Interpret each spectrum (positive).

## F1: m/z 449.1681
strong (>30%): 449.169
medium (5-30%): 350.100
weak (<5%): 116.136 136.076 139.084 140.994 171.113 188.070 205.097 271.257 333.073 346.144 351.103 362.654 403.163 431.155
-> The ion is C23H26N2NaO6+. This ion alone may not settle the call. Retention 1.0 min.
Annotated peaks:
449.169 = C23H26N2NaO6+ (precursor)
403.163 = C22H24N2NaO4+ loss of CH2O2
350.100 = C18H17NNaO5+ loss of C5H9NO
346.144 = C22H20NO3+
333.073 = C18H14NaO5+
205.097 = C11H13N2O2+
188.070 = C11H10NO2+
171.113 = C8H15N2O2+
139.084 = C5H12N2NaO+
136.076 = C8H10NO+

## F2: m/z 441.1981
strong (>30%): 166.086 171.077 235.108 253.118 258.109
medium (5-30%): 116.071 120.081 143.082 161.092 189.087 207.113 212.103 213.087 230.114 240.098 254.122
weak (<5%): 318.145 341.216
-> Likely formula C19H28N4O8 ([M+H]+, ion C19H29N4O8+). Likely class: Polypeptides. Retention 1.5 min.
Annotated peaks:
318.145 = C16H20N3O4+
258.109 = C10H16N3O5+
253.118 = C12H17N2O4+
240.098 = C10H14N3O4+
235.108 = C12H15N2O3+
230.114 = C9H16N3O4+
213.087 = C9H13N2O4+
212.103 = C9H14N3O3+
207.113 = C11H15N2O2+
189.087 = C7H13N2O4+
171.077 = C7H11N2O3+
166.086 = C9H12NO2+
161.092 = C6H13N2O3+
143.082 = C6H11N2O2+
120.081 = C8H10N+
116.071 = C5H10NO2+
Structure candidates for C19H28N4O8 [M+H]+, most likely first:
CC(O)C(NC(=O)C(N)CO)C(=O)NC(CO)C(=O)NC(Cc1ccccc1)C(=O)O (in silico) 0.10
not listed 0.90

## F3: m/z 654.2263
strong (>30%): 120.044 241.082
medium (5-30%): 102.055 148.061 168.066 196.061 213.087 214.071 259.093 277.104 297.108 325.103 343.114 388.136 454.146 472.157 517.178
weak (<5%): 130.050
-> Likely formula C27H35N5O14 ([M+H]+, ion C27H36N5O14+). Likely class: Carboxylic acids and derivatives. Retention 0.6 min.
Annotated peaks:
517.178 = C20H29N4O12+
472.157 = C19H26N3O11+
454.146 = C19H24N3O10+
388.136 = C15H22N3O9+
343.114 = C14H19N2O8+
325.103 = C14H17N2O7+
297.108 = C13H17N2O6+
277.104 = C10H17N2O7+
259.093 = C10H15N2O6+
241.082 = C10H13N2O5+
214.071 = C9H12NO5+
213.087 = C9H13N2O4+
196.061 = C9H10NO4+
168.066 = C8H10NO3+
148.061 = C5H10NO4+
130.050 = C5H8NO3+
120.044 = C7H6NO+
102.055 = C4H8NO2+
Structure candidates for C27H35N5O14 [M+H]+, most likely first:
Nc1ccc(C(=O)NC(CCC(=O)NC(CCC(=O)NC(CCC(=O)NC(CCC(=O)O)C(=O)O)C(=O)O)C(=O)O)C(=O)O)cc1 (in silico) 0.22
not listed 0.78

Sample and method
Organism or sample type: Streptomyces sp.
Mass spectrometer: Q Exactive
Preparation in this study: Strains grown 14 days at 28 C on solid ISP-2 in 96-deep-well plates, extracted with methanol by sonication, dried, redissolved in 50% methanol. Kinetex C18 UHPLC, Q Exactive, positive mode DDA.
Study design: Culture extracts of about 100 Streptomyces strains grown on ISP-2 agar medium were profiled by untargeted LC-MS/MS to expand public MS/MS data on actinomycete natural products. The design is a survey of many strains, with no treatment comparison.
This injection: time: 14 days; medium: ISP-2 agar; material: culture extract; method: C18 reversed phase, positive mode DDA, Q Exactive; extract: methanol
Title: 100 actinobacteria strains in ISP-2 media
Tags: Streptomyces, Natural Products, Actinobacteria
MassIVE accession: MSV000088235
